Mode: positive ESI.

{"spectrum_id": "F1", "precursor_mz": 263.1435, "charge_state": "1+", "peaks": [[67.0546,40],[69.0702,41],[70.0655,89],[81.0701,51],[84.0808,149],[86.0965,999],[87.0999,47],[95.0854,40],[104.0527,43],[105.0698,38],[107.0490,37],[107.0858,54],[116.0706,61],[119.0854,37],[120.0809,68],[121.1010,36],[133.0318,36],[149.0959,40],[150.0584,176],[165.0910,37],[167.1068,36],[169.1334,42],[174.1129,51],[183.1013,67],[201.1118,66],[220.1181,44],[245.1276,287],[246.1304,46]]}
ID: Level 3: C11H22N2O3S | [M+H]+ | Leu-met or isomer | CSCCC(NC(=O)C(N)CC(C)C)C(=O)O Could also be H-Ile-Met-OH (CCC(C)C(N)C(=O)NC(CCSC)C(=O)O). It comes off at 2.1 min.
Fragment ions: 169.1334 C9H17N2O+ | 150.0584 C5H12NO2S+ | 133.0318 C5H9O2S+ | 120.0809 C8H10N+ | 116.0706 C5H10NO2+ | 107.0490 C7H7O+ | 104.0527 C4H10NS+ | 86.0965 C5H12N+ | 84.0808 C5H10N+ | 70.0655 C4H8N+ | 69.0702 C5H9+

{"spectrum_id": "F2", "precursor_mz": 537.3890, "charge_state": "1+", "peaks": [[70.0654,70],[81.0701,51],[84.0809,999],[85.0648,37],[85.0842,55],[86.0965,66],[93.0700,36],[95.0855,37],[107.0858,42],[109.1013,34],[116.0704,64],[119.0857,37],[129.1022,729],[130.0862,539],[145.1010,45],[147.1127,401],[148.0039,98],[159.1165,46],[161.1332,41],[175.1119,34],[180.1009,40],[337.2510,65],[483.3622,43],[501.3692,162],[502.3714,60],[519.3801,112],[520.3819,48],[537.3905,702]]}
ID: Likely formula C30H52N2O6 ([M+H]+, ion C30H53N2O6+). It comes off at 3.0 min.
Fragment ions: 537.3905 precursor | 519.3801 C30H51N2O5+ | 501.3692 C30H49N2O4+ | 161.1332 C12H17+ | 159.1165 C12H15+ | 147.1127 C6H15N2O2+ | 145.1010 C11H13+ | 130.0862 C6H12NO2+ | 129.1022 C6H13N2O+ | 116.0704 C5H10NO2+ | 107.0858 C8H11+ | 86.0965 C5H12N+ | 84.0809 C5H10N+ | 81.0701 C6H9+ | 70.0654 C4H8N+
Structure candidates for C30H52N2O6 [M+H]+, most likely first: 7% Lys-bMCA, CC(CCC(=O)NC(CCCCN)C(=O)O)C1CCC2C3C(O)C(O)C4CC(O)CCC4(C)C3CCC12C (in silico) | 5% Lys-CA, CC(CCC(=O)NC(CCCCN)C(=O)O)C1CCC2C3C(O)CC4CC(O)CCC4(C)C3CC(O)C12C | 88% other

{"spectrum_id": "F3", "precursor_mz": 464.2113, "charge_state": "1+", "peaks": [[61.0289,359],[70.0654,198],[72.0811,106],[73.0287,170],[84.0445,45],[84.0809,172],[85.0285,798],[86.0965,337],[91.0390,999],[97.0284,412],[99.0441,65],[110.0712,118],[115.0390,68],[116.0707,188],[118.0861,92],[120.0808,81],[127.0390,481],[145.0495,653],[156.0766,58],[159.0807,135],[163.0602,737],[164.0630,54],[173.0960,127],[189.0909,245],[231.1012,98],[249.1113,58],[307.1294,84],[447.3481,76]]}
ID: Ion formula C20H34NO11+; adduct and structure open. Class: Organooxygen compounds. It comes off at 2.4 min.
Fragment ions: 249.1113 C14H17O4+ | 231.1012 C14H15O3+ | 189.0909 C12H13O2+ | 173.0960 C12H13O+ | 163.0602 C6H11O5+ | 159.0807 C11H11O+ | 145.0495 C6H9O4+ | 127.0390 C6H7O3+ | 115.0390 C5H7O3+ | 99.0441 C5H7O2+ | 97.0284 C5H5O2+ | 91.0390 C3H7O3+ | 85.0285 C4H5O2+ | 73.0287 C3H5O2+ | 61.0289 C2H5O2+

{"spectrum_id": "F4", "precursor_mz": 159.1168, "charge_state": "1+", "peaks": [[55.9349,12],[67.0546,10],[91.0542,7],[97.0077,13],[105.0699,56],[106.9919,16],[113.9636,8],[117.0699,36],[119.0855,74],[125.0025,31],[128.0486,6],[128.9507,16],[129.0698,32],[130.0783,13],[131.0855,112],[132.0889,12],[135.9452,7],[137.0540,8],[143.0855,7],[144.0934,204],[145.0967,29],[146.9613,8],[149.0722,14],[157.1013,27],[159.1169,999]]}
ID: Ion formula C12H15+; adduct and structure open. It comes off at 2.5 min.
Fragment ions: 159.1169 precursor | 144.0934 C11H12+• | 131.0855 C10H11+ | 129.0698 C10H9+ | 119.0855 C9H11+ | 117.0699 C9H9+ | 105.0699 C8H9+ | 67.0546 C5H7+

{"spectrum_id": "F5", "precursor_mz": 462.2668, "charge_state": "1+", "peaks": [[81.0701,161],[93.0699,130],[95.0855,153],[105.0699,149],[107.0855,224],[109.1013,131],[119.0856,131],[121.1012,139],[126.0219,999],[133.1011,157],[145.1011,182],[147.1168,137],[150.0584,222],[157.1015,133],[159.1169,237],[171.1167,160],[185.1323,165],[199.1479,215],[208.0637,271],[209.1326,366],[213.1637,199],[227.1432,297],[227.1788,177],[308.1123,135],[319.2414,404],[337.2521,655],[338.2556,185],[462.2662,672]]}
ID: Best ion formula, uncertain: C26H40NO4S+. It comes off at 3.1 min.
Fragment ions: 462.2662 precursor | 337.2521 C24H33O+ | 319.2414 C24H31+ | 227.1788 C17H23+ | 227.1432 C16H19O+ | 213.1637 C16H21+ | 209.1326 C16H17+ | 208.0637 C7H14NO4S+ | 199.1479 C15H19+ | 185.1323 C14H17+ | 171.1167 C13H15+ | 159.1169 C12H15+ | 157.1015 C12H13+ | 150.0584 C5H12NO2S+ | 147.1168 C11H15+ | 145.1011 C11H13+ | 126.0219 C2H8NO3S+ | 119.0856 C9H11+ | 109.1013 C8H13+ | 107.0855 C8H11+ | 105.0699 C8H9+ | 95.0855 C7H11+ | 93.0699 C7H9+ | 81.0701 C6H9+

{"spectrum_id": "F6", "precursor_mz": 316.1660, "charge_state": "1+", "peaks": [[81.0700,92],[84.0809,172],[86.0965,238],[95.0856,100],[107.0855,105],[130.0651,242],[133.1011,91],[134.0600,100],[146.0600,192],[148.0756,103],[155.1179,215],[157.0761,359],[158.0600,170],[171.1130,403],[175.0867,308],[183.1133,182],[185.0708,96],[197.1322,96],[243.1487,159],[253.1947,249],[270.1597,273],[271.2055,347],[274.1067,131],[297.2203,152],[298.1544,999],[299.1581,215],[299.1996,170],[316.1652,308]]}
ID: C17H21N3O3, [M+H]+: CC(C)CC1NC(=O)C2CC3(O)c4ccccc4NC3N2C1=O or an isomer (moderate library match). It comes off at 2.8 min.
Fragment ions: 316.1652 precursor | 298.1544 C17H20N3O2+ | 270.1597 C16H20N3O+ | 243.1487 C15H19N2O+ | 185.0708 C11H9N2O+ | 183.1133 C9H15N2O2+ | 175.0867 C10H11N2O+ | 171.1130 C8H15N2O2+ | 158.0600 C10H8NO+ | 157.0761 C10H9N2+ | 155.1179 C8H15N2O+ | 146.0600 C9H8NO+ | 134.0600 C8H8NO+ | 130.0651 C9H8N+ | 86.0965 C5H12N+ | 84.0809 C5H10N+

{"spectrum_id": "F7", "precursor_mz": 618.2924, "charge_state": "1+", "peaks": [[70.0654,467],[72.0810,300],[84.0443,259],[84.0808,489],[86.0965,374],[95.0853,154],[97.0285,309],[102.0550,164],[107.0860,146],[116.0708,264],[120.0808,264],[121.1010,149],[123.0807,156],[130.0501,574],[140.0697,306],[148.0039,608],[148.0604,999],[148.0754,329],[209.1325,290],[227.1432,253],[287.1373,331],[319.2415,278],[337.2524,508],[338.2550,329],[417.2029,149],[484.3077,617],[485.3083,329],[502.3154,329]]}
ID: Likely formula C29H47NO11S ([M+H]+, ion C29H48NO11S+). It comes off at 3.4 min.
Fragment ions: 502.3154 C26H46O9+• | 485.3083 C26H45O8+ | 484.3077 C26H46NO5S+ | 338.2550 C16H36NO6+ | 337.2524 C24H33O+ | 319.2415 C24H31+ | 287.1373 C13H21NO6+• | 227.1432 C16H19O+ | 209.1325 C16H17+ | 148.0754 C9H10NO+ | 148.0604 C5H10NO4+ | 140.0697 C7H10NO2+ | 130.0501 C5H8NO3+ | 123.0807 C8H11O+ | 120.0808 C8H10N+ | 116.0708 C5H10NO2+ | 107.0860 C8H11+ | 102.0550 C4H8NO2+ | 97.0285 C5H5O2+ | 95.0853 C7H11+ | 86.0965 C5H12N+ | 84.0808 C5H10N+ | 84.0443 C4H6NO+ | 72.0810 C4H10N+ | 70.0654 C4H8N+
Structure candidates for C29H47NO11S [M+H]+, most likely first: 9% CC(CCC(=O)NC(CCC(=O)O)C(=O)O)C1CCC2C3C(O)CC4CC(OS(=O)(=O)O)CCC4(C)C3CC(O)C12C (in silico) | 4% CC(CCC(=O)NC(CCC(=O)O)C(=O)O)C1CCC2C3C(OS(=O)(=O)O)CC4CC(O)CCC4(C)C3CC(O)C12C (in silico) | 87% other

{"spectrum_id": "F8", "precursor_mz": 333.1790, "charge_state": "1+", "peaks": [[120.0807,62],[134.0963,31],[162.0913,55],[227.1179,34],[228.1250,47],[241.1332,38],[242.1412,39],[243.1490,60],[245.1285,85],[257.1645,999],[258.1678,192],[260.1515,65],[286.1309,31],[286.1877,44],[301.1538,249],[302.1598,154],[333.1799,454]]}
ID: Likely formula C18H24N2O4 ([M+H]+, ion C18H25N2O4+). It comes off at 3.3 min.
Fragment ions: 333.1799 precursor | 301.1538 C17H21N2O3+ | 257.1645 C16H21N2O+ | 245.1285 C14H17N2O2+ | 243.1490 C15H19N2O+ | 162.0913 C10H12NO+ | 120.0807 C8H10N+

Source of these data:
Sample origin: Mus musculus
Mass spectrometer: Q Exactive
Preparation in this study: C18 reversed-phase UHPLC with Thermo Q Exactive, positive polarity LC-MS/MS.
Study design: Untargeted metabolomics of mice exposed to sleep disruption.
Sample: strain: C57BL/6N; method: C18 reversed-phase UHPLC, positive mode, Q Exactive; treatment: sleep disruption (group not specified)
Study: ONR MouseStudy
Repository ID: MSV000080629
